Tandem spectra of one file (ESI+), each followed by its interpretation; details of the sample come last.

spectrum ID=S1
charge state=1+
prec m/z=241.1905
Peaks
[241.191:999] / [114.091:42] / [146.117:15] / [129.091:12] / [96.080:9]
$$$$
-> The ion is C13H25N2O2+. (p = 0.97). Elutes at 3.5 min.

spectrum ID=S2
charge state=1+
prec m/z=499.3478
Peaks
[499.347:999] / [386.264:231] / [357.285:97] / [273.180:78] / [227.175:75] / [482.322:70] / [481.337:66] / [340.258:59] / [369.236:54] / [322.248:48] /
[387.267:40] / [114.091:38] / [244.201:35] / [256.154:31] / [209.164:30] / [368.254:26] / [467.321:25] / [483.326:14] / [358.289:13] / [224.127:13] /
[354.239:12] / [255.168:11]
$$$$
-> Ion C25H47N4O6+, likely [M+H]+ of C25H46N4O6; structure open. (p = 0.86). Elutes at 3.5 min.

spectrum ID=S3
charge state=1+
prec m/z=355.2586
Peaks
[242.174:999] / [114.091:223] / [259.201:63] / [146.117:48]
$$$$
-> The ion is C19H35N2O4+. (p = 0.93). Elutes at 3.5 min.

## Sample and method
Source given for the study: environmental samples
Mass spectrometer: Q Exactive
Material: deep seawater dissolved organic matter
Setting: GOSHIP cruise, Pacific, deep water (>500 m)
Data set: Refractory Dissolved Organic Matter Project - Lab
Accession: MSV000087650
